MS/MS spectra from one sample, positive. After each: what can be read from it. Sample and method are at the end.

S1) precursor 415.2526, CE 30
87.044 6 C4H7O2+
89.060 100 C4H9O2+
103.039 5 C4H7O3+
107.070 5 C4H11O3+
133.086 38 C6H13O3+
177.111 4
252.159 4
ID: Nonaethylene glycol, OCCOCCOCCOCCOCCOCCOCCOCCOCCO; C18H38O10, [M+H]+. No standard was run. Likely class: Organooxygen compounds. Elutes at 7.7 min.
Possible structures for C18H38O10 [M+H]+ (probability): Nonaethylene glycol, OCCOCCOCCOCCOCCOCCOCCOCCOCCO 0.92; other 0.08

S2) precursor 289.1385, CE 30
70.029 16 C3H4NO+
86.097 100 C5H12N+
88.040 13 C3H6NO2+
130.050 12 C5H8NO3+
132.102 31 C6H14NO2+
155.117 3
158.045 23 C6H8NO4+
201.123 23 C9H17N2O3+ loss of C3H4O3
229.096 9
247.128 10
ID: Ion C12H21N2O6+, likely [M+H]+ of C12H20N2O6; structure open. Elutes at 7.8 min.

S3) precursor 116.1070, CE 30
60.045 12 C2H6NO+ loss of C4H8
70.066 100 C4H8N+ loss of C2H6O
71.069 3
72.045 14 C3H6NO+ loss of C3H8
116.107 5 C6H14NO+ precursor
ID: Composition C6H14NO+; not identified further. Elutes at 7.9 min.

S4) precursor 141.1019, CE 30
100.076 100 C5H10NO+ loss of C2H3N
101.079 3
ID: Composition C7H13N2O+; not identified further. Elutes at 7.7 min.

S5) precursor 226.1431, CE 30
67.055 4 C5H7+
69.070 10 C5H9+
76.040 42 C2H6NO2+
81.070 8 C6H9+
83.050 5 C5H7O+
95.049 4
107.086 5 C8H11+
109.101 100 C8H13+
110.105 4
112.076 4
123.117 34 C9H15+
124.076 4
133.101 4 C10H13+ loss of C2H7NO3
151.112 12 C10H15O+ loss of C2H5NO2
158.081 8 C7H12NO3+ loss of C5H8
170.081 7 C8H12NO3+ loss of C4H8
180.138 15 C11H18NO+ loss of CH2O2
226.143 9 C12H20NO3+ precursor
ID: Composition C12H20NO3+; not identified further. Likely class: Carboxylic acids and derivatives. Elutes at 7.8 min.

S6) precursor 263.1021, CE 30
116.071 26 C5H10NO2+
120.081 25 C8H10N+
130.065 5 C9H8N+
157.076 100 C10H9N2+
158.060 8 C10H8NO+
158.080 5
175.086 54 C10H11N2O+ loss of C3H4O3
199.086 4 C12H11N2O+ loss of CH2O2 + H2O
203.082 18 C11H11N2O2+ loss of C2H4O2
217.098 6 C12H13N2O2+ loss of CH2O2
221.092 30 C11H13N2O3+ loss of C2H2O
245.093 4 C13H13N2O3+ loss of H2O
ID: Composition C13H15N2O4+; not identified further. Elutes at 7.6 min.

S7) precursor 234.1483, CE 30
57.034 2 C3H5O+
81.034 4 C5H5O+
88.022 4
91.054 5 C7H7+
93.070 3 C7H9+
104.107 3 C5H14NO+
105.070 3 C8H9+
131.974 4
148.075 16 C9H10NO+ loss of C5H10O
159.116 4 C12H15+ loss of C2H5NO2
175.131 5
176.107 15 C11H14NO+ loss of C3H6O
188.106 6
188.925 4
190.226 3
192.138 19 C12H18NO+ loss of C2H2O
193.049 12
193.097 3
211.038 3
211.941 19
216.138 35 C14H18NO+ loss of H2O
234.148 100 C14H20NO2+ precursor
ID: Composition C14H20NO2+; not identified further. Elutes at 7.9 min.

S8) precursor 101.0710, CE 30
56.050 10 C3H6N+ loss of CH3NO
56.966 15
58.029 84 C2H4NO+ loss of C2H5N
60.045 100 C2H6NO+ loss of C2H3N
61.040 10
69.034 42
74.061 19 C3H8NO+ loss of HCN
82.065 15
85.029 29
88.023 12
98.060 13
ID: Composition C4H9N2O+; not identified further. Elutes at 7.7 min.

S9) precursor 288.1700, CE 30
60.081 41 C3H10N+
156.081 21 C11H10N+
168.080 8 C12H10N+
183.029 10
183.091 18 C12H11N2+
229.097 100 C13H13N2O2+ loss of C3H9N
230.100 10
288.170 11 C16H22N3O2+ precursor
ID: Best ion formula, uncertain: C16H22N3O2+. Elutes at 7.7 min.
Possible structures for C16H22N3O2 [M]+ (probability): C[N+](C)(C)CC1NC(C(=O)O)Cc2c1[nH]c1ccccc21 (in silico) 0.20; other 0.80

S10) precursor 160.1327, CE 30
69.070 4 C5H9+ loss of C3H9NO2
72.081 8 C4H10N+ loss of C4H8O2
86.097 3 C5H12N+ loss of C3H6O2
97.101 3 C7H13+ loss of CH5NO2
113.964 3
114.091 9 C6H12NO+ loss of C2H6O
114.128 100 C7H16N+ loss of CH2O2
115.131 4
118.065 8
131.974 5
132.080 3
138.034 3
160.133 6 C8H18NO2+ precursor
ID: Level 3: related to the [M+H]+ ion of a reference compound, CCC=CCCCNC(C(=O)O)C(C)C, with -C4H6 (-54.0470 Da). 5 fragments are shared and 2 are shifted. So [M+H]+ of C8H17NO2. Treat the relationship as a lead only. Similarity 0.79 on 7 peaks. Elutes at 7.8 min.

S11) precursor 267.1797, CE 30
57.071 4
59.050 40 C3H7O+
81.070 7 C6H9+
89.060 100 C4H9O2+
102.092 12
103.076 13 C5H11O2+
109.101 4 C8H13+
123.117 12 C9H15+
131.085 4 C10H11+
133.086 13 C6H13O3+
136.062 96
193.138 4
202.107 8
ID: Ion C12H27O6+, likely [M+H]+ of C12H26O6; structure open. Elutes at 7.8 min.

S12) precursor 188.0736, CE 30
57.071 5 C4H9+
58.996 5 C2H3S+
83.086 3
84.081 65 C5H10N+
86.006 4 C3H4NS+
86.990 12 C3H3OS+
88.022 9 C3H6NS+
96.045 3 C5H6NO+ loss of C3H8OS
105.001 16 C3H5O2S+ loss of C5H9N
142.068 41 C7H12NS+ loss of CH2O2
142.122 7
146.059 2
160.097 3
170.081 2
188.074 100 C8H14NO2S+ precursor
ID: Composition C8H14NO2S+; not identified further. Likely class: Carboxylic acids and derivatives. Elutes at 7.7 min.

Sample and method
Organism: Mus musculus
Acquired on: Thermo Q Exactive Orbitrap
Study design: Mice underwent unilateral renal ischemia-reperfusion (UIR) or sham surgery, then received FG4592 or vehicle daily for 18 days. Kidney metabolomes at day 21 were compared to study the AKI to CKD transition and the effect of FG4592.
Time: day 21 after surgery
Treatment: unilateral ischemia-reperfusion (UIR)
Method: positive mode
Strain: C57BL/6
Material: kidney
Project: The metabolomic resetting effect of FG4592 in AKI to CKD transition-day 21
